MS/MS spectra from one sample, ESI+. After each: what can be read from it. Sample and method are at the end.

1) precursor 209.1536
(81.070, 131) [C6H9+ (C7H12O2 lost)]; (109.063, 150); (133.100, 999) [C10H13+ (C3H8O2 lost)]; (135.080, 245) [C9H11O+ (C4H10O lost)]; (137.096, 635) [C9H13O+ (C4H8O lost)]; (149.057, 324); (177.057, 371); (191.070, 196); (191.142, 133) [C13H19O+ (H2O lost)]; (209.153, 295) [C13H21O2+ precursor]
Composition C13H21O2+; not identified further. Estimated probability 0.99. RT = 170 s

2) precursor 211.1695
(109.101, 966) [C8H13+ (C5H10O2 lost)]; (119.086, 242); (123.079, 380) [C8H11O+ (C5H12O lost)]; (135.116, 999) [C10H15+ (C3H8O2 lost)]; (137.095, 588) [C9H13O+ (C4H10O lost)]; (151.114, 395); (167.071, 287); (175.149, 487) [C13H19+ (2 H2O lost)]; (193.159, 743) [C13H21O+ (H2O lost)]; (211.169, 580) [C13H23O2+ precursor]
Composition C13H23O2+; not identified further. Possibly formed in the source. Estimated probability 1.00. RT = 178 s

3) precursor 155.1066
(85.028, 173) [C4H5O2+ (C5H10 lost)]; (93.069, 116) [C7H9+ (C2H6O2 lost)]; (95.085, 533) [C7H11+ (C2H4O2 lost)]; (99.043, 53) [C5H7O2+ (C4H8 lost)]; (99.080, 126) [C6H11O+ (C3H4O lost)]; (109.101, 426) [C8H13+ (CH2O2 lost)]; (119.087, 119); (127.112, 83) [C8H15O+ (CO lost)]; (137.096, 302) [C9H13O+ (H2O lost)]; (155.106, 999) [C9H15O2+ precursor]
Composition C9H15O2+; not identified further. Estimated probability 1.00. RT = 203 s

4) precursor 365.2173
(107.086, 44) [C8H11+]; (125.096, 62) [C8H13O+]; (195.125, 45); (197.116, 48); (215.128, 999) [C11H19O4+ (C6H14O4 lost)]; (216.132, 96); (303.178, 81); (347.204, 308); (348.207, 70); (363.179, 69)
Ion C17H33O8+, likely [M+H]+ of C17H32O8; structure open. Estimated probability 0.97. RT = 206 s.
Ranked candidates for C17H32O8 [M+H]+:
- O=C(O)CCCCCCCC(=O)OCCOCCOCCOCCO (in silico) 20%
- bis[2-(2-hydroxyethoxy)ethyl] nonanedioate, O=C(CCCCCCCC(=O)OCCOCCO)OCCOCCO 3%
- other 77%

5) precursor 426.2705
(215.128, 999) [C11H19O4+]; (216.132, 96); (239.150, 41); (259.153, 48); (303.181, 37); (391.232, 318) [C19H35O8+ (H2O + NH3 lost)]; (392.238, 50); (409.244, 209) [C19H37O9+ (NH3 lost)]; (410.243, 39); (426.269, 92) [C19H40NO9+ precursor]
Ion C19H40NO9+, likely [M+NH4]+ of C19H36O9; structure open. Estimated probability 0.99. RT = 210 s.
Ranked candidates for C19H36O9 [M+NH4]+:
- O=C(O)CCCCCCCC(=O)OCCOCCOCCOCCOCCO (in silico) 19%
- other 81%

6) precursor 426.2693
(197.119, 37); (215.127, 999) [C11H19O4+]; (216.132, 141); (259.157, 77); (303.180, 56); (391.233, 377) [C19H35O8+ (H2O + NH3 lost)]; (392.238, 71); (409.245, 174); (424.246, 32); (426.270, 55) [C19H40NO9+ precursor]
Ion C19H40NO9+, likely [M+NH4]+ of C19H36O9; structure open. Estimated probability 0.98. RT = 210 s.
Ranked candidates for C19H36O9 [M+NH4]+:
- O=C(O)CCCCCCCC(=O)OCCOCCOCCOCCOCCO (in silico) 19%
- other 81%

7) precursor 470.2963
(197.117, 39); (215.127, 999) [C11H19O4+]; (216.132, 95); (259.154, 96); (303.183, 42); (347.209, 55); (435.259, 358) [C21H39O9+ (H2O + NH3 lost)]; (436.261, 65); (453.269, 195) [C21H41O10+ (NH3 lost)]; (470.295, 174) [C21H44NO10+ precursor]
Ion C21H44NO10+, likely [M+NH4]+ of C21H40O10; structure open. Estimated probability 0.96. RT = 214 s.
Ranked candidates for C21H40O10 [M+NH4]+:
- O=C(O)CCCCCCCC(=O)OCCOCCOCCOCCOCCOCCO (in silico) 17%
- other 83%

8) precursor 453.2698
(133.086, 45) [C6H13O3+]; (197.117, 47) [C11H17O3+]; (215.127, 999) [C11H19O4+]; (216.131, 135); (259.154, 135) [C13H23O5+ (C8H18O5 lost)]; (303.178, 72); (347.207, 76) [C17H31O7+ (C4H10O3 lost)]; (435.258, 321) [C21H39O9+ (H2O lost)]; (451.268, 86); (453.275, 55) [C21H41O10+ precursor]
Ion C21H41O10+, likely [M+H]+ of C21H40O10; structure open. Estimated probability 0.91. RT = 214 s.
Ranked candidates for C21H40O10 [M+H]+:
- O=C(O)CCCCCCCC(=O)OCCOCCOCCOCCOCCOCCO (in silico) 20%
- other 80%

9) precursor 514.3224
(89.061, 58); (215.127, 999) [C11H19O4+]; (216.133, 135); (259.153, 104) [C13H23O5+]; (303.178, 81); (479.286, 316) [C23H43O10+ (H2O + NH3 lost)]; (480.287, 69); (497.296, 241) [C23H45O11+ (NH3 lost)]; (498.299, 44); (514.322, 354) [C23H48NO11+ precursor]
Ion C23H48NO11+, likely [M+NH4]+ of C23H44O11; structure open. Estimated probability 0.93. RT = 217 s.
Ranked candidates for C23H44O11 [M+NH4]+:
- O=C(O)CCCCCCCC(=O)OCCOCCOCCOCCOCCOCCOCCO (in silico) 20%
- other 80%

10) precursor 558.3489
(133.087, 83); (197.117, 69) [C11H17O3+]; (215.128, 999) [C11H19O4+]; (216.129, 155); (259.154, 180) [C13H23O5+]; (303.178, 161); (523.310, 203) [C25H47O11+ (H2O + NH3 lost)]; (524.314, 82); (541.322, 275) [C25H49O12+ (NH3 lost)]; (558.349, 609) [C25H52NO12+ precursor]
Ion C25H52NO12+, likely [M+NH4]+ of C25H48O12; structure open. Estimated probability 0.97. RT = 221 s.
Ranked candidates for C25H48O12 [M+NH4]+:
- O=C(O)CCCCCCCC(=O)OCCOCCOCCOCCOCCOCCOCCOCCO (in silico) 15%
- O=C(CCCCCCCC(=O)OCCOCCOCCOCCO)OCCOCCOCCOCCO (in silico) 6%
- other 79%

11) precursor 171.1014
(81.070, 79) [C6H9+ (C3H6O3 lost)]; (93.070, 108) [C7H9+ (C2H6O3 lost)]; (97.103, 79); (99.044, 232) [C5H7O2+ (C4H8O lost)]; (101.023, 238) [C4H5O3+ (C5H10 lost)]; (107.085, 290) [C8H11+ (CH2O2 + H2O lost)]; (111.044, 214) [C6H7O2+ (C3H8O lost)]; (125.099, 140); (135.081, 111) [C9H11O+ (2 H2O lost)]; (171.102, 999) [C9H15O3+ precursor]
Ion C9H15O3+, likely [M+H]+ of C9H14O3; structure open. Estimated probability 0.94. RT = 231 s

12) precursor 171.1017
(79.053, 72) [C6H7+ (C3H8O3 lost)]; (85.066, 102) [C5H9O+ (C4H6O2 lost)]; (93.069, 84) [C7H9+ (C2H6O3 lost)]; (99.043, 282) [C5H7O2+ (C4H8O lost)]; (101.023, 271) [C4H5O3+ (C5H10 lost)]; (107.086, 298) [C8H11+ (CH2O2 + H2O lost)]; (111.044, 311) [C6H7O2+ (C3H8O lost)]; (125.095, 175) [C8H13O+ (CH2O2 lost)]; (153.091, 93) [C9H13O2+ (H2O lost)]; (171.102, 999) [C9H15O3+ precursor]
Composition C9H15O3+; not identified further. Estimated probability 1.00. RT = 233 s

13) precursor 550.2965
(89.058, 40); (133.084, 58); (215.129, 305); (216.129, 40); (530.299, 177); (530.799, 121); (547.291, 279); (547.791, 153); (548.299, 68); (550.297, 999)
No confident match or formula. RT = 235 s

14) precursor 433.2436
(97.100, 132) [C7H13+]; (125.096, 277) [C8H13O+]; (171.100, 250); (189.112, 214) [C9H17O4+]; (227.128, 770) [C12H19O4+]; (228.130, 86); (245.138, 999) [C12H21O5+ (C9H16O4 lost)]; (246.143, 164); (397.223, 225) [C21H33O7+ (2 H2O lost)]; (415.232, 485) [C21H35O8+ (H2O lost)]
Ion formula probably C21H37O9+. RT = 248 s

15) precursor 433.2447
(97.100, 113); (125.095, 220) [C8H13O+]; (171.102, 191) [C9H15O3+]; (189.113, 174); (227.128, 644) [C12H19O4+]; (228.128, 107); (245.139, 999) [C12H21O5+ (C9H16O4 lost)]; (246.141, 186); (397.220, 230) [C21H33O7+ (2 H2O lost)]; (415.233, 549) [C21H35O8+ (H2O lost)]
Ion formula probably C21H37O9+. RT = 249 s

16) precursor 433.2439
(97.101, 103) [C7H13+]; (125.095, 268) [C8H13O+]; (171.103, 197); (189.113, 137) [C9H17O4+]; (227.128, 999) [C12H19O4+]; (245.138, 570) [C12H21O5+ (C9H16O4 lost)]; (246.141, 116); (397.222, 309) [C21H33O7+ (2 H2O lost)]; (415.233, 843) [C21H35O8+ (H2O lost)]; (416.238, 195)
Ion formula probably C21H37O9+. RT = 251 s

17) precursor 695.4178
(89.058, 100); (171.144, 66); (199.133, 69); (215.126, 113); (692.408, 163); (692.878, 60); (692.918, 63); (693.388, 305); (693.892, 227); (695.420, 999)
No confident match or formula. RT = 292 s

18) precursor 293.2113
(95.048, 40) [C6H7O+ (C12H22O2 lost)]; (151.112, 261) [C10H15O+ (C8H14O2 lost)]; (152.115, 70); (177.128, 85) [C12H17O+ (C6H12O2 lost)]; (223.127, 53); (257.195, 32); (275.201, 108) [C18H27O2+ (H2O lost)]; (277.216, 80); (291.192, 34); (293.211, 999) [C18H29O3+ precursor]
Composition C18H29O3+; not identified further. Estimated probability 0.97. RT = 327 s

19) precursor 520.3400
(104.107, 308) [C5H14NO+]; (121.099, 74); (184.073, 439) [C5H15NO4P+]; (307.267, 124); (337.231, 56); (502.338, 52); (517.316, 328); (517.812, 176); (518.326, 118); (520.337, 999) [C26H51NO7P+ precursor]
Fragments are those of a lysophosphatidylcholine. Mass fits LPC 18:2, C26H50NO7P, as [M+H]+. The chain is known only by its carbons and double bonds. RT = 350 s

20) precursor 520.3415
(104.106, 349); (109.102, 99) [C8H13+]; (124.999, 99); (184.072, 539); (263.239, 112); (517.315, 285); (517.372, 121); (517.821, 151); (518.313, 154); (520.339, 999) [C26H51NO7P+ precursor]
Fragments are those of a lysophosphatidylcholine. Mass fits LPC 18:2, C26H50NO7P, as [M+H]+. The chain is known only by its carbons and double bonds. RT = 352 s

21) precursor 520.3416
(104.108, 242) [C5H14NO+]; (125.000, 138) [C2H6O4P+]; (167.106, 77) [C10H15O2+]; (184.073, 615) [C5H15NO4P+]; (517.310, 274); (517.383, 115); (517.818, 102); (518.317, 118); (518.385, 81); (520.341, 999) [C26H51NO7P+ precursor]
lysophosphatidylcholine; LPC 18:2; C26H50NO7P; [M+H]+. Double-bond position and branching are not determined. RT = 353 s

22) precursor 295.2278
(93.070, 68) [C7H9+]; (133.102, 108) [C10H13+ (C8H18O3 lost)]; (151.112, 202) [C10H15O+ (C8H16O2 lost)]; (153.091, 66) [C9H13O2+ (C9H18O lost)]; (165.128, 56) [C11H17O+ (C7H14O2 lost)]; (249.222, 110) [C17H29O+ (CH2O2 lost)]; (259.205, 87) [C18H27O+ (2 H2O lost)]; (277.216, 999) [C18H29O2+ (H2O lost)]; (278.222, 246); (295.225, 99) [C18H31O3+ precursor]
Composition C18H31O3+; not identified further. Estimated probability 0.99. RT = 357 s

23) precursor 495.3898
(89.060, 999) [C4H9O2+]; (133.086, 957) [C6H13O3+]; (169.194, 163) [C12H25+]; (177.112, 549) [C8H17O4+]; (213.220, 150); (221.140, 159); (257.247, 326) [C16H33O2+]; (301.272, 204); (327.201, 401) [C14H31O8+ (C12H24 lost)]; (495.390, 901) [C26H55O8+ precursor]
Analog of Laureth-5 (CCCCCCCCCCCCOCCOCCOCCOCCOCCO); mass difference +88.0524, +C4H8O2. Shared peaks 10, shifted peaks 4. Formula C26H54O8, [M+H]+. The formula is firmer than the structure. RT = 386 s

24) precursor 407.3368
(85.101, 187) [C6H13+]; (89.059, 651); (133.085, 649); (151.096, 97) [C6H15O4+]; (169.194, 95) [C12H25+]; (177.112, 288); (213.220, 98); (239.149, 611) [C10H23O6+ (C12H24 lost)]; (257.244, 144); (407.336, 999) [C22H47O6+ precursor]
Formula C22H46O6, ion [M+H]+. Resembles Laureth-5 (C(COCCOCCOCCO)OCCOCCCCCCCCCCCC) but not peak for peak; possibly an isomer. The spectrum does not place double bonds or branches. RT = 388 s

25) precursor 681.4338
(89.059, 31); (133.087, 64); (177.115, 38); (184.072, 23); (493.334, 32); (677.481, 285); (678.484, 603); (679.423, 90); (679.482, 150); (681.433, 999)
No annotation. RT = 393 s

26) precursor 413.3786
(89.060, 75); (119.087, 80); (131.083, 88); (145.102, 77); (159.118, 126); (201.164, 75) [C15H21+]; (255.208, 70); (395.367, 684) [C29H47+ (H2O lost)]; (396.369, 149); (413.379, 999) [C29H49O+ precursor]
Composition C29H49O+; not identified further. Estimated probability 0.98. RT = 402 s.
Ranked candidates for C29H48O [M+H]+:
- CCC(C=CC(C)C1CCC2C3CC=C4CCCC(O)C4(C)C3CCC12C)C(C)C 19%
- CCC(=CCC(C)C1CCC2C3CC=C4CCCC(O)C4(C)C3CCC12C)C(C)C 14%
- CC(C)CCCC(C)C1CCC2C3=CC=C4CCC(O)CCC4(C)C(CCC21C)C3 3%
- other 64%

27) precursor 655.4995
(89.059, 496) [C4H9O2+]; (133.086, 582) [C6H13O3+]; (177.112, 425) [C8H17O4+]; (184.073, 169) [C9H12O4+•]; (221.139, 230) [C10H21O5+]; (285.279, 260) [C18H37O2+]; (329.304, 184) [C20H41O3+]; (459.281, 126) [C20H43O11+ (C14H28 lost)]; (652.422, 167); (655.498, 999) [C34H71O11+ precursor]
Ion C34H71O11+, likely [M+H]+ of C34H70O11; structure open. Estimated probability 0.96. RT = 423 s.
Ranked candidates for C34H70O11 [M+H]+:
- CCCCCCCCCCCCCCOCCOCCOCCOCCOCCOCCOCCOCCOCCOCCO 47%
- other 53%

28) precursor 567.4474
(85.101, 155) [C6H13+]; (89.059, 601) [C4H9O2+]; (133.086, 999) [C6H13O3+]; (177.112, 522) [C8H17O4+]; (221.138, 165) [C10H21O5+]; (241.253, 170) [C16H33O+]; (285.279, 239) [C18H37O2+]; (309.281, 306); (371.230, 224); (567.448, 914) [C30H63O9+ precursor]
Ion C30H63O9+, likely [M+H]+ of C30H62O9; structure open. Estimated probability 0.94. RT = 425 s.
Ranked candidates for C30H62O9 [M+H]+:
- CCCCCCCCCCCCCCOCCOCCOCCOCCOCCOCCOCCOCCO 49%
- other 51%

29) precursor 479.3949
(85.101, 353) [C6H13+]; (89.060, 999); (133.086, 690); (141.165, 114); (177.112, 619); (239.148, 232) [C10H23O6+]; (283.176, 483) [C12H27O7+ (C14H28 lost)]; (285.288, 124); (286.285, 117); (479.393, 839) [C26H55O7+ precursor]
Ion C26H55O7+, likely [M+H]+ of C26H54O7; structure open. Estimated probability 0.95. RT = 428 s.
Ranked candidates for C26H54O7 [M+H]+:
- 3,6,9,12,15,18-Hexaoxadotriacontan-1-ol, CCCCCCCCCCCCCCOCCOCCOCCOCCOCCOCCO 47%
- other 53%

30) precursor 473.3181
(249.070, 422); (250.069, 102); (305.131, 296) [C17H22O3P+ (C12H24 lost)]; (306.133, 101); (361.193, 999) [C21H30O3P+ (C8H16 lost)]; (362.196, 63); (417.255, 533) [C25H38O3P+ (C4H8 lost)]; (418.269, 117); (471.357, 71); (473.315, 724) [C29H46O3P+ precursor]
Ion C29H46O3P+, likely [M+H]+ of C29H45O3P; structure open. Class: Benzene and substituted derivatives. Estimated probability 0.90. RT = 491 s.
Ranked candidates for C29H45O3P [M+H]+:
- CC(C)(C)c1ccc(OP(C)(=O)Oc2ccc(C(C)(C)C)cc2C(C)(C)C)c(C(C)(C)C)c1 25%
- bis(2,4-ditert-butylphenyl) methyl phosphite, COP(Oc1ccc(C(C)(C)C)cc1C(C)(C)C)Oc1ccc(C(C)(C)C)cc1C(C)(C)C 14%
- Cc1cc(C(C)(C)C)c(OP(O)Oc2ccc(C(C)(C)C)cc2C(C)(C)C)c(C(C)(C)C)c1 11%
- other 50%

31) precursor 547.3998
(165.019, 185) [C8H5O4+]; (171.089, 55); (193.012, 497); (209.077, 57); (305.138, 999) [C17H21O5+]; (306.141, 190); (323.141, 126); (324.147, 59); (435.262, 77); (544.893, 71)
Ion C33H55O6+, likely [M+H]+ of C33H54O6; structure open. Estimated probability 0.95. RT = 578 s.
Ranked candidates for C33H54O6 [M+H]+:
- Tris(2-ethylhexyl)trimellitate, CCCCC(CC)COC(=O)c1ccc(C(=O)OCC(CC)CCCC)c(C(=O)OCC(CC)CCCC)c1 30%
- trioctyl benzene-1,2,4-tricarboxylate, CCCCCCCCOC(=O)c1ccc(C(=O)OCCCCCCCC)c(C(=O)OCCCCCCCC)c1 24%
- other 46%
